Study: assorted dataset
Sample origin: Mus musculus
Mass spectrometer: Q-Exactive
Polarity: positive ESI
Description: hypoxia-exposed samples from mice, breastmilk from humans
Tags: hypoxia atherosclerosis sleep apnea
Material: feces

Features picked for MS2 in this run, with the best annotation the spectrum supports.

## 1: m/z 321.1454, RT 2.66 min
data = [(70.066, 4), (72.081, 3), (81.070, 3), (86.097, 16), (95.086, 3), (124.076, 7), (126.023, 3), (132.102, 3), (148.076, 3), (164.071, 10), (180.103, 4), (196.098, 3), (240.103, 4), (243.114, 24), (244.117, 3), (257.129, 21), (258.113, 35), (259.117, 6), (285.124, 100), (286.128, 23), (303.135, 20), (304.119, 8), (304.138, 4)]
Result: Fragments: 285.124 C16H17N2O3+, 258.113 C15H16NO3+, 243.114 C14H15N2O2+. Ion C16H21N2O5+, likely [M+H]+ of C16H20N2O5; structure open. (p = 0.89)

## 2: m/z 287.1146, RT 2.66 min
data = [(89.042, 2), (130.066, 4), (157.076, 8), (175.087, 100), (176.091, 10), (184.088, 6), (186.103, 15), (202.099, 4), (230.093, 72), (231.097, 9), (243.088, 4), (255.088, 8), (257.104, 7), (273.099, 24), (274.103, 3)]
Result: Peaks explained: 273.099 C13H13N4O3+, 230.093 C12H12N3O2+, 186.103 C11H12N3+, 175.087 C10H11N2O+. Ion C14H15N4O3+, likely [M+H]+ of C14H14N4O3; structure open. (p = 0.95).
Ranked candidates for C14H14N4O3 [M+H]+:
10-(methoxymethyl)-7,8-dimethylbenzo[g]pteridine-2,4-dione, COCn1c2nc(=O)[nH]c(=O)c-2nc2cc(C)c(C)cc21 32%
10-(2-hydroxyethyl)-7,8-dimethylbenzo[g]pteridine-2,4-dione, Cc1cc2nc3c(=O)[nH]c(=O)nc-3n(CCO)c2cc1C 8%
COCn1c(=O)nc(O)c2nc3cc(C)c(C)cc3nc21 (in silico) 4%
Cc1cc2c(cc1C)[n+]([O-])c1c(=O)n(C)c(=O)nc-1n2C 3%
other 53%

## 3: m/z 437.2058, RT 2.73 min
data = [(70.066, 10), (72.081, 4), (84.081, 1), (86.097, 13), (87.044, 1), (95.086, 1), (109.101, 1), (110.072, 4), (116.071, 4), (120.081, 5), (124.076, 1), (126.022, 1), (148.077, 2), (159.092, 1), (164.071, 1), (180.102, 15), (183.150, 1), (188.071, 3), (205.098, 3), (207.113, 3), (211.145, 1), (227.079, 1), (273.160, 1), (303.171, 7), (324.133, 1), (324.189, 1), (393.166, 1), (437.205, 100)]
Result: Ion C23H30N2NaO5+, likely [M+Na]+ of C23H30N2O5; structure open. Class: Phenols. Another ion of the same compound would help confirm this. (p = 0.93)

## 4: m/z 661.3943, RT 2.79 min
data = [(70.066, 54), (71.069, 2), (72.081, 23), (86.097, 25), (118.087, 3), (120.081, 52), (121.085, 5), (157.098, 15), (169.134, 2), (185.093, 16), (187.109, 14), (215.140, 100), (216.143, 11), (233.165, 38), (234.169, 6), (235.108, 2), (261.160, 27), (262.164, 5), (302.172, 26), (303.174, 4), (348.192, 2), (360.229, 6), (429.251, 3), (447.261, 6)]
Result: Assigned ions: 215.140 C10H19N2O3+, 70.066 C4H8N+. Ion C33H53N6O8+, likely [M+H]+ of C33H52N6O8; structure open. Class: Polypeptides. (p = 0.99).
Ranked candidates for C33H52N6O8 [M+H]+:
CC(C)CC(NC(=O)C(N)Cc1ccccc1)C(=O)NC(C(=O)NC(CO)C(=O)N1CCCC1C(=O)NC(C(=O)O)C(C)C)C(C)C (in silico) 14%
other 86%

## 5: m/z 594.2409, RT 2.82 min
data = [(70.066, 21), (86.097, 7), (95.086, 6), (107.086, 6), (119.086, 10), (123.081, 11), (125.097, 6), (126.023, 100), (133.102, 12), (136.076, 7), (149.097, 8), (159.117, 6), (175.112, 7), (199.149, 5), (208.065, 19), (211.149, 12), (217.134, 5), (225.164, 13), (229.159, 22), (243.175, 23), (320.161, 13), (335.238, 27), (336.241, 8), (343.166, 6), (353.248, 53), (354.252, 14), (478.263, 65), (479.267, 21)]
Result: Fragment formulas: 353.248 C24H33O2+, 335.238 C24H31O+, 243.175 C17H23O+, 229.159 C16H21O+, 126.023 C2H8NO3S+, 70.066 C4H8N+. Ion C26H44NO10S2+, likely [M+H]+ of C26H43NO10S2; structure open. Class: Steroids and steroid derivatives. (p = 0.90).
Ranked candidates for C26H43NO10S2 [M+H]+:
CC(CCC(=O)NCCS(=O)(=O)O)C1CCC2C3C(OS(=O)(=O)O)CC4CC(=O)CCC4(C)C3CC(O)C12C (in silico) 8%
CC(CCC(=O)NCCS(=O)(=O)O)C1CCC2C3C(O)C=C4CC(OS(=O)(=O)O)CCC4(C)C3CC(O)C12C 7%
CC(CCC(=O)NCCS(=O)(=O)O)C1CCC2C3C(O)CC4CC(=O)CCC4(C)C3CC(OS(=O)(=O)O)C12C (in silico) 6%
other 79%

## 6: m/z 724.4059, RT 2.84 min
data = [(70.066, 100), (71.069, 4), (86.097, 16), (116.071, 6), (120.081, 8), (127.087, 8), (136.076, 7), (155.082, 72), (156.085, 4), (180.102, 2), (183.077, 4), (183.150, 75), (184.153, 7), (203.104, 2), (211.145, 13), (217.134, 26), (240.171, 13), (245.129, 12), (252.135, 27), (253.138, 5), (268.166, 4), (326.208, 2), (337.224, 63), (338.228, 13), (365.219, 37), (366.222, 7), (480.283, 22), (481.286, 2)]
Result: Ion C37H54N7O8+, likely [M+H]+ of C37H53N7O8; structure open. Class: Polypeptides. (p = 0.99).
Ranked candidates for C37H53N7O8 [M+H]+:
CCC(C)C(NC(=O)C1CCCN1C(=O)CNC(=O)C1CCCN1C(=O)C(Cc1ccccc1)NC(=O)C1CCCN1)C(=O)N1CCCC1C(=O)O (in silico) 9%
CC(C)CC(NC(=O)C1CCCN1C(=O)CNC(=O)C1CCCN1C(=O)C(Cc1ccccc1)NC(=O)C1CCCN1)C(=O)N1CCCC1C(=O)O (in silico) 3%
other 88%

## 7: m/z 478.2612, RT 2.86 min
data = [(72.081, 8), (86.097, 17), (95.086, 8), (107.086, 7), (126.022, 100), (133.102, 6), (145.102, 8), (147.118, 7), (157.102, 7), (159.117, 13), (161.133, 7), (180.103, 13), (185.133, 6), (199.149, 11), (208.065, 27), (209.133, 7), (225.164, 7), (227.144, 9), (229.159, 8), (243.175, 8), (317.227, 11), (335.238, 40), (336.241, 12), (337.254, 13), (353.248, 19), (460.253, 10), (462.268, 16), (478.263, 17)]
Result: Fragments: 335.238 C24H31O+, 126.022 C2H8NO3S+. The ion is C26H40NO5S+. (p = 0.98)

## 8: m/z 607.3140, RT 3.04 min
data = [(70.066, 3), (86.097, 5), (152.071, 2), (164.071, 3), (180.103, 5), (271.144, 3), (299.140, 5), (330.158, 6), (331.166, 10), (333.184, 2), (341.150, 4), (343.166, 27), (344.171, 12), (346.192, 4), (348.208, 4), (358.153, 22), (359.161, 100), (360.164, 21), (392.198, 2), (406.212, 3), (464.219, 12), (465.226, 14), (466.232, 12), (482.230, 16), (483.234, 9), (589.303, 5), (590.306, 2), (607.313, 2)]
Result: Peaks explained: 482.230 C26H32N3O6+, 359.161 C19H23N2O5+, 343.166 C19H23N2O4+. Ion C33H43N4O7+, likely [M+H]+ of C33H42N4O7; structure open. Class: Tetrapyrroles and derivatives. (p = 0.91)

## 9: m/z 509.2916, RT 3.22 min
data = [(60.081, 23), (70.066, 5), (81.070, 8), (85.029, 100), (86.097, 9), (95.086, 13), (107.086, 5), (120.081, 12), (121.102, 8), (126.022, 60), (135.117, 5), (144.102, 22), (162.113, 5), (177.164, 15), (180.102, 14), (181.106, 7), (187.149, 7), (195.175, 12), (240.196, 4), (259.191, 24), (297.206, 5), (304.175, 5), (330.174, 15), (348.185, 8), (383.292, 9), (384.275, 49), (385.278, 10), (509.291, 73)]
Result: Fragments: 384.275 C21H38NO5+, 259.191 C14H27O4+, 144.102 C7H14NO2+, 126.022 C2H8NO3S+, 85.029 C4H5O2+, 60.081 C3H10N+. Ion C23H45N2O8S+, likely [M+H]+ of C23H44N2O8S; structure open. Class: Fatty Acyls. (p = 0.96).
Ranked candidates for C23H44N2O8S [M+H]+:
C[N+](C)(C)CC(CC(=O)[O-])OC(=O)CCCCCCCCCCCCC(=O)NCCS(=O)(=O)O (in silico) 22%
other 78%

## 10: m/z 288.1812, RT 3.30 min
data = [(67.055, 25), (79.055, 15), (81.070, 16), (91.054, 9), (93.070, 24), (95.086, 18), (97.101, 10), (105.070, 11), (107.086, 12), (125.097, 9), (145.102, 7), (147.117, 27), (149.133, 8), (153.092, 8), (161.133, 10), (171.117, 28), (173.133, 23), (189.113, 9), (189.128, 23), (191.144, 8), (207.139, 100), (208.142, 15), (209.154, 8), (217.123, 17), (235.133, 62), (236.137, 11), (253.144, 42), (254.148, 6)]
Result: Fragment formulas: 253.144 C14H21O4+, 235.133 C14H19O3+, 207.139 C13H19O2+, 171.117 C13H15+, 147.117 C11H15+, 67.055 C5H7+. Ion C14H26NO5+, likely [M+NH4]+ of C14H22O5; structure open. (p = 0.98)

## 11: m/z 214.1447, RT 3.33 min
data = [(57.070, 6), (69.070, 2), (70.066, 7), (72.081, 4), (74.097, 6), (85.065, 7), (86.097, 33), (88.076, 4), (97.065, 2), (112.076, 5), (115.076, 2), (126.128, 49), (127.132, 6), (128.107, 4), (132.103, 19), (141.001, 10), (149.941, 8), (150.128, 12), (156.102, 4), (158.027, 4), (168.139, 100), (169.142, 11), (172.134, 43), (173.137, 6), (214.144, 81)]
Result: Peaks explained: 172.134 C9H18NO2+, 168.139 C10H18NO+, 126.128 C8H16N+, 86.097 C5H12N+. Ion C11H20NO3+, likely [M+H]+ of C11H19NO3; structure open. Class: Carboxylic acids and derivatives. (p = 0.94).
Ranked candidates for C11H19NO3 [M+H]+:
4-methyl-2-[[(Z)-4-oxopent-2-en-2-yl]amino]pentanoic acid, CC(=O)C=C(C)NC(CC(C)C)C(=O)O 30%
CCC(C)C(NC(C)=CC(C)=O)C(=O)O (in silico) 3%
other 67%

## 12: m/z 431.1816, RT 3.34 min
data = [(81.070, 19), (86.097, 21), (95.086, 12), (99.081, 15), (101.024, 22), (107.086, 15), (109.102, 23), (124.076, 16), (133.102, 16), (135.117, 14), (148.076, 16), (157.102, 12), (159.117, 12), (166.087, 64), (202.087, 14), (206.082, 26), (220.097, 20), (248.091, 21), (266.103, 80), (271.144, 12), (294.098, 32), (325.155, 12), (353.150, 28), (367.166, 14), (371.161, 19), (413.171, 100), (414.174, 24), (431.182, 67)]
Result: Peaks explained: 413.171 C22H25N2O6+, 294.098 C14H16NO6+, 266.103 C13H16NO5+, 166.087 C9H12NO2+. C22H27N2O7+ fits the precursor and fragments; [M+H]+ of C22H26N2O7. Structure not assigned.

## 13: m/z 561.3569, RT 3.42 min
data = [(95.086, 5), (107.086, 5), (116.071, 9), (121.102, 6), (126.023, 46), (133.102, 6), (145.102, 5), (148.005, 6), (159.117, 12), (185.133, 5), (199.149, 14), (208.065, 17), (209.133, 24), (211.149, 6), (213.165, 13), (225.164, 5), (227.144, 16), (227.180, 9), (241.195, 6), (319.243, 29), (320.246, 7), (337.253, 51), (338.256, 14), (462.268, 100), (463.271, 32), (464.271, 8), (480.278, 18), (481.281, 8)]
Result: Fragment formulas: 462.268 C26H40NO4S+, 337.253 C16H37N2O3S+. Ion C28H53N2O7S+, likely [M+NH4]+ of C28H49NO7S; structure open. (p = 0.75)

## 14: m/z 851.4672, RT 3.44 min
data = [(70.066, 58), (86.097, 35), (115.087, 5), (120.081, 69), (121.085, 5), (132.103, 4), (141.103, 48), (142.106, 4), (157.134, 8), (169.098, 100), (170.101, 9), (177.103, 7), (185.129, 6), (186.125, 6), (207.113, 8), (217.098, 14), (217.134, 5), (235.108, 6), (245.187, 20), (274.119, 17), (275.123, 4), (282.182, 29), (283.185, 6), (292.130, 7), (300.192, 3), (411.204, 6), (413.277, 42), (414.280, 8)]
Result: The ion is C43H63N8O10+. (p = 0.90)

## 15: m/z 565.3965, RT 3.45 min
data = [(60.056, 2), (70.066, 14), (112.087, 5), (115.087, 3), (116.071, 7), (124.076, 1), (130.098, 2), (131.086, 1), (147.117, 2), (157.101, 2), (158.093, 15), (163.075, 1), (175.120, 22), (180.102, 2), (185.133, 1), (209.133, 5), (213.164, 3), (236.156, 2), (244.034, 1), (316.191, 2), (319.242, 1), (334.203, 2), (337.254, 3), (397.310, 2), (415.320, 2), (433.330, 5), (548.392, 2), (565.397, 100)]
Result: Peaks explained: 175.120 C6H15N4O2+, 158.093 C6H12N3O2+. [M+H]+ of C30H52N4O6. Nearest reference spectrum Arg-CA, CC(CCC(=O)NC(CCCN=C(N)N)C(=O)O)C1CCC2C3C(O)CC4CC(O)CCC4(C)C3CC(O)C12C; the fit is partial, so an isomer is as likely.

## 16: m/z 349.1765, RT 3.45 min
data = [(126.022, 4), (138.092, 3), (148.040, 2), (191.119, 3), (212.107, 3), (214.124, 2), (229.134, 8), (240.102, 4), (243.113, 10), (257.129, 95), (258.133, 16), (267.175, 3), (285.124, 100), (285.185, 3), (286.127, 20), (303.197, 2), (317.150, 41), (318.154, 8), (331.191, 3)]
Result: Peaks explained: 285.124 C16H17N2O3+, 257.129 C15H17N2O2+. Ion C18H25N2O5+, likely [M+H]+ of C18H24N2O5; structure open. (p = 0.93)

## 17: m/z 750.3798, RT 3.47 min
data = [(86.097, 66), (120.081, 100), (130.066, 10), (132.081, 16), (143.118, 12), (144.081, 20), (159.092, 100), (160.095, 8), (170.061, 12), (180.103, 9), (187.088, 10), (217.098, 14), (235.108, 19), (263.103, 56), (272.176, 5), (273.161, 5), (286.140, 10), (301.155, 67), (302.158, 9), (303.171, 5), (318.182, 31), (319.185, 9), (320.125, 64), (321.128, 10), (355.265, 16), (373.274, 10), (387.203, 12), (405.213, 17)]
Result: Peaks explained: 159.092 C10H11N2+, 120.081 C8H10N+. Ion C38H52N7O9+, likely [M+H]+ of C38H51N7O9; structure open. Class: Polypeptides. (p = 0.96)

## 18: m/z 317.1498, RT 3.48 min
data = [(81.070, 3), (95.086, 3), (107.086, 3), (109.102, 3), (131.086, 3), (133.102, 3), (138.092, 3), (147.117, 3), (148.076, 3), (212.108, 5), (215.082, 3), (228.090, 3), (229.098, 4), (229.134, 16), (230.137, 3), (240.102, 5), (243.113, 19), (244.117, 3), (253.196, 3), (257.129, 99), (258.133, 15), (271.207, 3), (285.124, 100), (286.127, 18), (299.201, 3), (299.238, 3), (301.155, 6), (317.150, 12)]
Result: Fragment formulas: 285.124 C16H17N2O3+, 257.129 C15H17N2O2+. The ion is C17H21N2O4+. (p = 0.99)

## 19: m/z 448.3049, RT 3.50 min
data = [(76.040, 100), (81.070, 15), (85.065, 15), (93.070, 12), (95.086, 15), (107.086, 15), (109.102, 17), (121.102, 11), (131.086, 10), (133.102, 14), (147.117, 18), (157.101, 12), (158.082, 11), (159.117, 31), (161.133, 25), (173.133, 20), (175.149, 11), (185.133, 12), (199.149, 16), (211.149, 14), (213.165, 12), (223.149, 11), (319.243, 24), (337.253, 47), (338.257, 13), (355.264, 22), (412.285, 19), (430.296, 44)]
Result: Ion C26H42NO5+, likely [M+H]+ of C26H41NO5; structure open. Class: Steroids and steroid derivatives. (p = 0.96).
Ranked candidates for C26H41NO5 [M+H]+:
7-oxo-glycolithocholate, CC(CCC(=O)NCC(=O)O)C1CCC2C3C(=O)CC4CC(O)CCC4(C)C3CCC12C 18%
CC(CCC(=O)NCC(=O)O)C1CCC2C3CC(=O)C4CC(O)CCC4(C)C3CCC12C (in silico) 3%
other 79%

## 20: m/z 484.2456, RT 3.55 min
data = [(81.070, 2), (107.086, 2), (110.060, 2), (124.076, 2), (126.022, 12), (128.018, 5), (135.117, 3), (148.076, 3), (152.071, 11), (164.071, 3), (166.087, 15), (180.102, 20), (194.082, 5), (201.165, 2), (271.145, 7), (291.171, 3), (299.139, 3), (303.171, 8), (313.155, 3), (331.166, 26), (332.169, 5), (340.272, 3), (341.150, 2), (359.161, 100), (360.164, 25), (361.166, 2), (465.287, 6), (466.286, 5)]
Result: Ion C26H34N3O6+, likely [M+H]+ of C26H33N3O6; structure open. Class: Tetrapyrroles and derivatives. (p = 0.92)

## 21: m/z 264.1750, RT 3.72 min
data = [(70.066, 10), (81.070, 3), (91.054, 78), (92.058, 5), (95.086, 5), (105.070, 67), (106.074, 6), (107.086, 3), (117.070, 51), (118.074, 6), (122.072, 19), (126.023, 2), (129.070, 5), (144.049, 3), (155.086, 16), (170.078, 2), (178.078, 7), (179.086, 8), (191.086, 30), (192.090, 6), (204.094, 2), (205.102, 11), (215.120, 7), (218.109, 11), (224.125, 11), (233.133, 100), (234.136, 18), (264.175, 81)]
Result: Main product ions: 233.133 C18H17+, 105.070 C8H9+, 91.054 C7H7+. The ion is C19H22N+. Class: Dibenzocycloheptenes. (p = 1.00)

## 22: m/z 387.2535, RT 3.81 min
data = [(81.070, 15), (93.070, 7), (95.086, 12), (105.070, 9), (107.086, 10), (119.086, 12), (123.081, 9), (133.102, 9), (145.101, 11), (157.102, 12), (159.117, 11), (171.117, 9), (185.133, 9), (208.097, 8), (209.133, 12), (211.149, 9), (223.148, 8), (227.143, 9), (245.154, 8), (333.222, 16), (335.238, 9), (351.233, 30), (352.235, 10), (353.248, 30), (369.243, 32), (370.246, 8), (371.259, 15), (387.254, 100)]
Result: The ion is C24H35O4+. Class: Steroids and steroid derivatives. (p = 0.98)
